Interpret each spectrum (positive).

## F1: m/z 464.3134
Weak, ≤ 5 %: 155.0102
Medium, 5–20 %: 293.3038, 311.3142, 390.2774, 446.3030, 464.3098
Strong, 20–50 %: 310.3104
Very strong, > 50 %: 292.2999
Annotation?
Ion C23H47NO6P+, likely [M+H]+ of C23H46NO6P; structure open. Class: Glycerophospholipids. RT 32.9 min.
Possible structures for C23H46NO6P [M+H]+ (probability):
0.13 CCCCCC=CCC=CCCCCCCCCNCCOP(=O)(O)OCC(O)CO (in silico)
0.87 something else
Peak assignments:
m/z 155.0102 C3H8O5P+
m/z 292.2999 C20H38N+
m/z 390.2774 C20H41NO4P+
m/z 446.3030 C23H45NO5P+
m/z 464.3098 precursor

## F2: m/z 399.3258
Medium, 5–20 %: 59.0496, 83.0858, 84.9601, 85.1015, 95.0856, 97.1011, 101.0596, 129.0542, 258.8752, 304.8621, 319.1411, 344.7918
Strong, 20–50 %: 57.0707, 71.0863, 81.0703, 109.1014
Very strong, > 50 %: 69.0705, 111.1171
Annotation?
Tentative composition C27H43O2+. RT 34.8 min.
Peak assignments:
m/z 57.0707 C4H9+
m/z 59.0496 C3H7O+
m/z 69.0705 C5H9+
m/z 71.0863 C5H11+
m/z 81.0703 C6H9+
m/z 83.0858 C6H11+
m/z 85.1015 C6H13+
m/z 95.0856 C7H11+
m/z 97.1011 C7H13+
m/z 101.0596 C5H9O2+
m/z 109.1014 C8H13+
m/z 111.1171 C8H15+

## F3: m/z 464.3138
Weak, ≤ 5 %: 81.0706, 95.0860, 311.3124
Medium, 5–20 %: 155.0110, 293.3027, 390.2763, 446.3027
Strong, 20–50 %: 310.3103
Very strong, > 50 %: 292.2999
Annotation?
Ion C23H47NO6P+, likely [M+H]+ of C23H46NO6P; structure open. Class: Glycerophospholipids. RT 35.2 min.
Possible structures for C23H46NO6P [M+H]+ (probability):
0.13 CCCCCC=CCC=CCCCCCCCCNCCOP(=O)(O)OCC(O)CO (in silico)
0.87 something else
Peak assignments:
m/z 81.0706 C6H9+
m/z 95.0860 C7H11+
m/z 155.0110 C3H8O5P+
m/z 292.2999 C20H38N+

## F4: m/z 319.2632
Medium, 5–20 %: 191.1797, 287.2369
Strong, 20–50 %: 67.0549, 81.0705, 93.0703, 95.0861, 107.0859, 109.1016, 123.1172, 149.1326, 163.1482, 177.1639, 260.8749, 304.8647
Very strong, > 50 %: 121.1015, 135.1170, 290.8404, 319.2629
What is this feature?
The ion is C21H35O2+. RT 35.7 min.
Peak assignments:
m/z 67.0549 C5H7+
m/z 81.0705 C6H9+
m/z 93.0703 C7H9+
m/z 95.0861 C7H11+
m/z 107.0859 C8H11+
m/z 109.1016 C8H13+
m/z 121.1015 C9H13+
m/z 123.1172 C9H15+
m/z 135.1170 C10H15+
m/z 149.1326 C11H17+
m/z 163.1482 C12H19+
m/z 177.1639 C13H21+
m/z 191.1797 C14H23+
m/z 319.2629 precursor

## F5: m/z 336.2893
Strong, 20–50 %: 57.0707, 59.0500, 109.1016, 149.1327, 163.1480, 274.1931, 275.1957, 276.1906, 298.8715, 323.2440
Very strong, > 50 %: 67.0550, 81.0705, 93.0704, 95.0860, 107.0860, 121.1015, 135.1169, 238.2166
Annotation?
The ion is C21H38NO2+. RT 35.7 min.
Peak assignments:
m/z 57.0707 C4H9+
m/z 59.0500 C3H7O+
m/z 67.0550 C5H7+
m/z 81.0705 C6H9+
m/z 93.0704 C7H9+
m/z 95.0860 C7H11+
m/z 107.0860 C8H11+
m/z 109.1016 C8H13+
m/z 121.1015 C9H13+
m/z 135.1169 C10H15+
m/z 149.1327 C11H17+
m/z 163.1480 C12H19+
m/z 238.2166 C15H28NO+

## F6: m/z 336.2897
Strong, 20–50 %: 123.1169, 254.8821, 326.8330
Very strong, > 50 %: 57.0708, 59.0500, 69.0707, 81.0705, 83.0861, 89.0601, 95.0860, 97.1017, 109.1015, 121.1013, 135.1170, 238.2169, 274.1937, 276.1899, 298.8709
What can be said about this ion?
The ion is C21H38NO2+. RT 36.2 min.
Peak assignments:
m/z 57.0708 C4H9+
m/z 59.0500 C3H7O+
m/z 69.0707 C5H9+
m/z 81.0705 C6H9+
m/z 83.0861 C6H11+
m/z 95.0860 C7H11+
m/z 97.1017 C7H13+
m/z 109.1015 C8H13+
m/z 121.1013 C9H13+
m/z 123.1169 C9H15+
m/z 135.1170 C10H15+
m/z 238.2169 C15H28NO+

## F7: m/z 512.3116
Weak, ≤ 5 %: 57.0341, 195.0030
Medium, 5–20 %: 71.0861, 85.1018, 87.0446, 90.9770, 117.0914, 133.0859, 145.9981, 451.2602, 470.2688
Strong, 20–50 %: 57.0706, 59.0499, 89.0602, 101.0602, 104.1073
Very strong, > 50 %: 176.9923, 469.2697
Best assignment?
Ion C25H48NNaO6P+, likely [M+Na]+ of C25H48NO6P; structure open. Class: Glycerophospholipids. RT 36.6 min.
Possible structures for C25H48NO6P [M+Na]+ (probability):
0.57 CCCCCCCCC=CCCCCCCCCC#COCC(O)COP(=O)(O)OCCN
0.43 something else
Peak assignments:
m/z 57.0341 C3H5O+
m/z 57.0706 C4H9+
m/z 59.0499 C3H7O+
m/z 71.0861 C5H11+
m/z 85.1018 C6H13+
m/z 87.0446 C4H7O2+
m/z 101.0602 C5H9O2+
m/z 104.1073 C5H14NO+
m/z 117.0914 C6H13O2+
m/z 145.9981 C2H6NNaO3P+
m/z 176.9923 C3H7NaO5P+
m/z 195.0030 C3H9NaO6P+
m/z 451.2602 C23H41NaO5P+
m/z 469.2697 C23H43NaO6P+

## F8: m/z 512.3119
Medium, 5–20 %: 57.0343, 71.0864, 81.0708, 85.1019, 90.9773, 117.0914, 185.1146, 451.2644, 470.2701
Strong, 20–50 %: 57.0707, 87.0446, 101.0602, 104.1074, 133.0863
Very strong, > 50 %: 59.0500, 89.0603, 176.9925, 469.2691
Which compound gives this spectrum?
Ion C25H48NNaO6P+, likely [M+Na]+ of C25H48NO6P; structure open. Class: Glycerophospholipids. RT 37.1 min.
Possible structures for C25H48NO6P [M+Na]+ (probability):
0.57 CCCCCCCCC=CCCCCCCCCC#COCC(O)COP(=O)(O)OCCN
0.43 something else
Peak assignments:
m/z 57.0343 C3H5O+
m/z 57.0707 C4H9+
m/z 59.0500 C3H7O+
m/z 71.0864 C5H11+
m/z 81.0708 C6H9+
m/z 85.1019 C6H13+
m/z 87.0446 C4H7O2+
m/z 101.0602 C5H9O2+
m/z 104.1074 C5H14NO+
m/z 117.0914 C6H13O2+
m/z 176.9925 C3H7NaO5P+
m/z 185.1146 C8H18NaO3+
m/z 469.2691 C23H43NaO6P+

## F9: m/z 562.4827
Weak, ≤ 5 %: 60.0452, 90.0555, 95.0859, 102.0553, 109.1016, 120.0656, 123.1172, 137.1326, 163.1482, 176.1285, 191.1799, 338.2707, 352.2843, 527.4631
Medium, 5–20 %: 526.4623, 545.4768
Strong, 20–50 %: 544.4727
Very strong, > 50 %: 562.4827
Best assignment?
Ion C35H64NO4+, likely [M+H]+ of C35H63NO4; structure open. RT 40.7 min.
Possible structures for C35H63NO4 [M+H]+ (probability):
0.16 35-aminobacteriohopane-31,32,33,34-tetrol, CC(CC(O)C(O)C(O)C(O)CN)C1CCC2(C)C1CCC1(C)C2CCC2C3(C)CCCC(C)(C)C3CCC21C
0.05 CC(C(O)C(O)C(O)C(O)CN)C1CCC2(C)C1CCC1(C)C2CCC2C3(C)CCC(C)C(C)(C)C3CCC21C (in silico)
0.79 something else
Peak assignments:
m/z 60.0452 C2H6NO+
m/z 90.0555 C3H8NO2+
m/z 95.0859 C7H11+
m/z 102.0553 C4H8NO2+
m/z 109.1016 C8H13+
m/z 120.0656 C4H10NO3+
m/z 123.1172 C9H15+
m/z 137.1326 C10H17+
m/z 163.1482 C12H19+
m/z 176.1285 C8H18NO3+
m/z 191.1799 C14H23+
m/z 338.2707 C20H36NO3+
m/z 526.4623 C35H60NO2+
m/z 544.4727 C35H62NO3+
m/z 562.4827 precursor

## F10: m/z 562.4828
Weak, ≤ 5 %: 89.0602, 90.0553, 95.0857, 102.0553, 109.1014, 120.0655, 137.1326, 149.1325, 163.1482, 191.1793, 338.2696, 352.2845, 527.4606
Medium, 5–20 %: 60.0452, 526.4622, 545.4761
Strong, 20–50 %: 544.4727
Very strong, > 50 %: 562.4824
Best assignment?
Ion C35H64NO4+, likely [M+H]+ of C35H63NO4; structure open. RT 41.7 min.
Possible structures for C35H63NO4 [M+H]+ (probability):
0.16 35-aminobacteriohopane-31,32,33,34-tetrol, CC(CC(O)C(O)C(O)C(O)CN)C1CCC2(C)C1CCC1(C)C2CCC2C3(C)CCCC(C)(C)C3CCC21C
0.05 CC(C(O)C(O)C(O)C(O)CN)C1CCC2(C)C1CCC1(C)C2CCC2C3(C)CCC(C)C(C)(C)C3CCC21C (in silico)
0.79 something else
Peak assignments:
m/z 60.0452 C2H6NO+
m/z 90.0553 C3H8NO2+
m/z 95.0857 C7H11+
m/z 102.0553 C4H8NO2+
m/z 109.1014 C8H13+
m/z 120.0655 C4H10NO3+
m/z 137.1326 C10H17+
m/z 149.1325 C11H17+
m/z 163.1482 C12H19+
m/z 191.1793 C14H23+
m/z 338.2696 C20H36NO3+
m/z 526.4622 C35H60NO2+
m/z 544.4727 C35H62NO3+
m/z 562.4824 precursor

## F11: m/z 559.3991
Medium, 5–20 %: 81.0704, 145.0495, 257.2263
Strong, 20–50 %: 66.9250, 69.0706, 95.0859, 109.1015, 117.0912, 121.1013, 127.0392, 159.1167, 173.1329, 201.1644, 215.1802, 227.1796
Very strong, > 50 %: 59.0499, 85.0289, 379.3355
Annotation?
The ion is C34H55O6+. Class: Steroids and steroid derivatives. RT 41.9 min.
Peak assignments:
m/z 59.0499 C3H7O+
m/z 69.0706 C5H9+
m/z 81.0704 C6H9+
m/z 85.0289 C4H5O2+
m/z 95.0859 C7H11+
m/z 109.1015 C8H13+
m/z 117.0912 C6H13O2+
m/z 121.1013 C9H13+
m/z 127.0392 C6H7O3+
m/z 145.0495 C6H9O4+
m/z 159.1167 C12H15+
m/z 173.1329 C13H17+
m/z 201.1644 C15H21+
m/z 215.1802 C16H23+
m/z 227.1796 C17H23+

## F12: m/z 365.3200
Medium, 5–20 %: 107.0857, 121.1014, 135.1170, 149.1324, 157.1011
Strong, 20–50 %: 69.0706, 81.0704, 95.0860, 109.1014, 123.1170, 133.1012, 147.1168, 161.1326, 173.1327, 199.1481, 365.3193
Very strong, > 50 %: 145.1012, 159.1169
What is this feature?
The ion is C27H41+. RT 44.1 min.
Possible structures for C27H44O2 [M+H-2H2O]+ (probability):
0.09 CC(C)=CCCC(C)C1CCC2C3C(O)C=C4CC(O)CCC4(C)C3CCC12C
0.04 cholesta-5,7-dien-3beta,25-diol, CC(CCCC(C)(C)O)C1CCC2C3=CC=C4CC(O)CCC4(C)C3CCC21C
0.87 something else
Peak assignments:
m/z 69.0706 C5H9+
m/z 81.0704 C6H9+
m/z 95.0860 C7H11+
m/z 107.0857 C8H11+
m/z 109.1014 C8H13+
m/z 121.1014 C9H13+
m/z 123.1170 C9H15+
m/z 133.1012 C10H13+
m/z 135.1170 C10H15+
m/z 145.1012 C11H13+
m/z 147.1168 C11H15+
m/z 149.1324 C11H17+
m/z 157.1011 C12H13+
m/z 159.1169 C12H15+
m/z 161.1326 C12H17+
m/z 173.1327 C13H17+
m/z 199.1481 C15H19+
m/z 365.3193 precursor

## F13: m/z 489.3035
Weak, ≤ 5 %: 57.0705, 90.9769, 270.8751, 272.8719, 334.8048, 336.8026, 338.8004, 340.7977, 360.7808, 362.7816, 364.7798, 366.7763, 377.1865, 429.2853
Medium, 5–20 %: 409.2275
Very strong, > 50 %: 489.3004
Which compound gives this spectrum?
No confident match or formula. RT 45.6 min.

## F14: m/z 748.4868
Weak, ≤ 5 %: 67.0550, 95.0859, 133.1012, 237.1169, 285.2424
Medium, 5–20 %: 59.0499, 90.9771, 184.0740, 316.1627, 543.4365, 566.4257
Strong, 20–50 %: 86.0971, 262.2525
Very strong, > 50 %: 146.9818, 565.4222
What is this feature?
Ion C40H72NNaO8P+, likely [M+Na]+ of C40H72NO8P; structure open. Class: Glycerophospholipids. RT 48.6 min.
Peak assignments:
m/z 59.0499 C3H7O+
m/z 67.0550 C5H7+
m/z 86.0971 C5H12N+
m/z 95.0859 C7H11+
m/z 133.1012 C10H13+
m/z 146.9818 C2H5NaO4P+

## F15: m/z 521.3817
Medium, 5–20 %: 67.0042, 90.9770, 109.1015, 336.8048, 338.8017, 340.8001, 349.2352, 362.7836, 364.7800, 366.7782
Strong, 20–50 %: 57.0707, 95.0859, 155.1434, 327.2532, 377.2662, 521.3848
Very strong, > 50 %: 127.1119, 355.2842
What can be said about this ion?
Ion C29H54NaO6+, likely [M+Na]+ of C29H54O6; structure open. Class: Glycerolipids. RT 48.7 min.
Peak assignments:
m/z 57.0707 C4H9+
m/z 95.0859 C7H11+
m/z 109.1015 C8H13+
m/z 127.1119 C8H15O+
m/z 155.1434 C10H19O+
m/z 327.2532 C19H35O4+
m/z 349.2352 C19H34NaO4+
m/z 355.2842 C19H40NaO4+
m/z 521.3848 precursor

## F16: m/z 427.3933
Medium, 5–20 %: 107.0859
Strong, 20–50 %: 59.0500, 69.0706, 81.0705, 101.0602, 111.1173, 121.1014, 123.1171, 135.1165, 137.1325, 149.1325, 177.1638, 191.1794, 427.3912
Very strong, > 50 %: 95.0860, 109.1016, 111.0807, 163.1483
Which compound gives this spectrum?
The ion is C30H51O+. Class: Prenol lipids. RT 49.0 min.
Peak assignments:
m/z 59.0500 C3H7O+
m/z 69.0706 C5H9+
m/z 81.0705 C6H9+
m/z 95.0860 C7H11+
m/z 107.0859 C8H11+
m/z 109.1016 C8H13+
m/z 111.0807 C7H11O+
m/z 111.1173 C8H15+
m/z 121.1014 C9H13+
m/z 123.1171 C9H15+
m/z 135.1165 C10H15+
m/z 137.1325 C10H17+
m/z 149.1325 C11H17+
m/z 163.1483 C12H19+
m/z 177.1638 C13H21+
m/z 191.1794 C14H23+
m/z 427.3912 precursor

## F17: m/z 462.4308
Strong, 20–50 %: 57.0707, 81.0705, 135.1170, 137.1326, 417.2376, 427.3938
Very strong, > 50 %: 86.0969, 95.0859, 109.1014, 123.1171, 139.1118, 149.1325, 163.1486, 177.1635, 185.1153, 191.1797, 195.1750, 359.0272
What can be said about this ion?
The ion is C30H56NO2+. RT 49.0 min.
Peak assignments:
m/z 57.0707 C4H9+
m/z 81.0705 C6H9+
m/z 95.0859 C7H11+
m/z 109.1014 C8H13+
m/z 123.1171 C9H15+
m/z 135.1170 C10H15+
m/z 137.1326 C10H17+
m/z 139.1118 C9H15O+
m/z 149.1325 C11H17+
m/z 163.1486 C12H19+
m/z 177.1635 C13H21+
m/z 191.1797 C14H23+
m/z 195.1750 C13H23O+
m/z 427.3938 C30H51O+

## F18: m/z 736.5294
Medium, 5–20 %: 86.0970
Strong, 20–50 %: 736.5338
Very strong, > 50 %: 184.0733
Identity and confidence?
ether phosphatidylcholine; PC O-34:6; C42H74NO7P; [M+H]+. RT 49.4 min.
Peak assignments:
m/z 86.0970 C5H12N+
m/z 184.0733 C5H15NO4P+
m/z 736.5338 precursor

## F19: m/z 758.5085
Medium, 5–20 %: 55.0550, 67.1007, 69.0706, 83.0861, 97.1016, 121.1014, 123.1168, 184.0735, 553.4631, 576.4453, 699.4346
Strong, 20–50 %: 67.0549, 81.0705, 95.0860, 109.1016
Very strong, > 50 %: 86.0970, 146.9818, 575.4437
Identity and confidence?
Ion C42H74NNaO7P+, likely [M+Na]+ of C42H74NO7P; structure open. Class: Glycerophospholipids. RT 49.8 min.
Peak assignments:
m/z 55.0550 C4H7+
m/z 67.0549 C5H7+
m/z 69.0706 C5H9+
m/z 81.0705 C6H9+
m/z 83.0861 C6H11+
m/z 86.0970 C5H12N+
m/z 95.0860 C7H11+
m/z 97.1016 C7H13+
m/z 109.1016 C8H13+
m/z 121.1014 C9H13+
m/z 123.1168 C9H15+
m/z 146.9818 C2H5NaO4P+

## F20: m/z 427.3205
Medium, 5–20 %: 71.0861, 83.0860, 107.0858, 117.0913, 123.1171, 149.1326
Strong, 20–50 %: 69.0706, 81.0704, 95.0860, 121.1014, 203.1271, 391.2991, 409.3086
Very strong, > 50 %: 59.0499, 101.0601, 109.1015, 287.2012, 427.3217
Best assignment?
The ion is C28H43O3+. RT 49.9 min.
Peak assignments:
m/z 59.0499 C3H7O+
m/z 69.0706 C5H9+
m/z 71.0861 C5H11+
m/z 81.0704 C6H9+
m/z 83.0860 C6H11+
m/z 95.0860 C7H11+
m/z 101.0601 C5H9O2+
m/z 107.0858 C8H11+
m/z 109.1015 C8H13+
m/z 117.0913 C6H13O2+
m/z 121.1014 C9H13+
m/z 123.1171 C9H15+
m/z 149.1326 C11H17+
m/z 287.2012 C19H27O2+
m/z 427.3217 precursor

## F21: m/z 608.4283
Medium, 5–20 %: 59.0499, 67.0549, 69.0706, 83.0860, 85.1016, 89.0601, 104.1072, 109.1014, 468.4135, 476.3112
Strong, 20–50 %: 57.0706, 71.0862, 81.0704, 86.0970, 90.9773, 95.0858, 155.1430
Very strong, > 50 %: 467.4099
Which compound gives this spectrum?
Level 3: PE 26:0 | C31H62NO8P | [M+H]+. Sum composition; the individual chains are not resolved. RT 50.2 min.
Peak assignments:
m/z 57.0706 C4H9+
m/z 59.0499 C3H7O+
m/z 67.0549 C5H7+
m/z 69.0706 C5H9+
m/z 71.0862 C5H11+
m/z 81.0704 C6H9+
m/z 83.0860 C6H11+
m/z 85.1016 C6H13+
m/z 95.0858 C7H11+
m/z 109.1014 C8H13+
m/z 155.1430 C10H19O+
m/z 467.4099 C29H55O4+

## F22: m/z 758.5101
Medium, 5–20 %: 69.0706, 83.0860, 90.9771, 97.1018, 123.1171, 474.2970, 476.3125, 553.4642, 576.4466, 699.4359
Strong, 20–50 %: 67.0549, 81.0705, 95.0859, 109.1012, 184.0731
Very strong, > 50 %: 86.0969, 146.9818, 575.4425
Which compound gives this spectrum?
Ion C42H74NNaO7P+, likely [M+Na]+ of C42H74NO7P; structure open. Class: Glycerophospholipids. RT 50.3 min.
Peak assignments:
m/z 67.0549 C5H7+
m/z 69.0706 C5H9+
m/z 81.0705 C6H9+
m/z 83.0860 C6H11+
m/z 86.0969 C5H12N+
m/z 95.0859 C7H11+
m/z 97.1018 C7H13+
m/z 109.1012 C8H13+
m/z 123.1171 C9H15+
m/z 146.9818 C2H5NaO4P+
m/z 474.2970 C22H46NNaO6P+
m/z 476.3125 C22H48NNaO6P+
m/z 553.4642 C37H61O3+
m/z 575.4425 C30H65NaO6P+

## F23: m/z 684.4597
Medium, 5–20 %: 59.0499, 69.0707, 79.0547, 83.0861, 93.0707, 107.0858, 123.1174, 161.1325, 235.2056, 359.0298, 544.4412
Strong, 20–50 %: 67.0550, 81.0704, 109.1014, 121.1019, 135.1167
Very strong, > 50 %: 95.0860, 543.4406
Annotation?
Level 3: PE 32:4 | C37H66NO8P | [M+H]+. Sum composition; the individual chains are not resolved. RT 50.9 min.
Peak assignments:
m/z 59.0499 C3H7O+
m/z 67.0550 C5H7+
m/z 69.0707 C5H9+
m/z 79.0547 C6H7+
m/z 81.0704 C6H9+
m/z 83.0861 C6H11+
m/z 93.0707 C7H9+
m/z 95.0860 C7H11+
m/z 107.0858 C8H11+
m/z 109.1014 C8H13+
m/z 121.1019 C9H13+
m/z 123.1174 C9H15+
m/z 135.1167 C10H15+
m/z 161.1325 C12H17+
m/z 235.2056 C16H27O+

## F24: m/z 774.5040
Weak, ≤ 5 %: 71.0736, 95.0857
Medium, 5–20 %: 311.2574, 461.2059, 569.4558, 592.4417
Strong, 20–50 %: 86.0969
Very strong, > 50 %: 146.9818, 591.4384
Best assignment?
Ion C42H74NNaO8P+, likely [M+Na]+ of C42H74NO8P; structure open. Class: Glycerophospholipids. RT 51.0 min.
Peak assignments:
m/z 86.0969 C5H12N+
m/z 95.0857 C7H11+
m/z 146.9818 C2H5NaO4P+
m/z 311.2574 C17H36NaO3+

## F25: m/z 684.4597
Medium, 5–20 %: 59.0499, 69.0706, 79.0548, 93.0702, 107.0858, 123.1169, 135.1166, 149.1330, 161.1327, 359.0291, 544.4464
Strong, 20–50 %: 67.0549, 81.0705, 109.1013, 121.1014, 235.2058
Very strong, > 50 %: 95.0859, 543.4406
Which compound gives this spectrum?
phosphatidylethanolamine; PE 32:4; C37H66NO8P; [M+H]+. RT 51.4 min.
Peak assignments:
m/z 59.0499 C3H7O+
m/z 67.0549 C5H7+
m/z 69.0706 C5H9+
m/z 79.0548 C6H7+
m/z 81.0705 C6H9+
m/z 93.0702 C7H9+
m/z 95.0859 C7H11+
m/z 107.0858 C8H11+
m/z 109.1013 C8H13+
m/z 121.1014 C9H13+
m/z 123.1169 C9H15+
m/z 135.1166 C10H15+
m/z 149.1330 C11H17+
m/z 161.1327 C12H17+
m/z 235.2058 C16H27O+

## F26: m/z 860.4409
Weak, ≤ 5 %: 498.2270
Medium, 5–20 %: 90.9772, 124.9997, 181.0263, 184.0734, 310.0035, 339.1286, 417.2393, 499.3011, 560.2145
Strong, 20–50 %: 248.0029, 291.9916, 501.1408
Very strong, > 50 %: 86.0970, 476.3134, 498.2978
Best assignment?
No confident match or formula. RT 51.5 min.

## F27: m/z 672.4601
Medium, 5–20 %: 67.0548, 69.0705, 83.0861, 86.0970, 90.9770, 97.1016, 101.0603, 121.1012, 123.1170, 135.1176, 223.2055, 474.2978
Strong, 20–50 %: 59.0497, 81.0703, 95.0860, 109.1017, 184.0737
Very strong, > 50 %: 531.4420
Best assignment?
The ion is C36H67NO8P+. Class: Glycerophospholipids. RT 51.7 min.
Peak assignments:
m/z 59.0497 C3H7O+
m/z 67.0548 C5H7+
m/z 69.0705 C5H9+
m/z 81.0703 C6H9+
m/z 83.0861 C6H11+
m/z 86.0970 C5H12N+
m/z 95.0860 C7H11+
m/z 97.1016 C7H13+
m/z 101.0603 C5H9O2+
m/z 109.1017 C8H13+
m/z 121.1012 C9H13+
m/z 123.1170 C9H15+
m/z 135.1176 C10H15+
m/z 184.0737 C5H15NO4P+
m/z 223.2055 C15H27O+
m/z 531.4420 C34H59O4+

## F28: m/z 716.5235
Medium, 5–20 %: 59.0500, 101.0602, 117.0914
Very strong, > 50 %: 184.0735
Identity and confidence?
The ion is C39H75NO8P+. Class: Glycerophospholipids. RT 52.2 min.
Peak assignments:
m/z 59.0500 C3H7O+
m/z 101.0602 C5H9O2+
m/z 117.0914 C6H13O2+
m/z 184.0735 C5H15NO4P+

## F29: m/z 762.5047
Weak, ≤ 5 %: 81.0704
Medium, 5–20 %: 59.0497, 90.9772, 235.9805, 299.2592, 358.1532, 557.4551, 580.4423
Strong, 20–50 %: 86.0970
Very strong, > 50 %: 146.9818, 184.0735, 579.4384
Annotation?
The ion is C41H74NNaO8P+. Class: Glycerophospholipids. RT 52.5 min.
Peak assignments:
m/z 59.0497 C3H7O+
m/z 81.0704 C6H9+
m/z 86.0970 C5H12N+
m/z 146.9818 C2H5NaO4P+
m/z 299.2592 C18H35O3+
m/z 557.4551 C34H62NaO4+
m/z 579.4384 C36H60NaO4+

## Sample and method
Organism or sample type: Bathymodiolus childressi
Acquired on: Q Exactive
Preparation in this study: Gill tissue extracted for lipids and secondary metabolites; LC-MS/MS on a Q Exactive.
Sample: material: gill tissue
Data set: Bathymodiolus comp
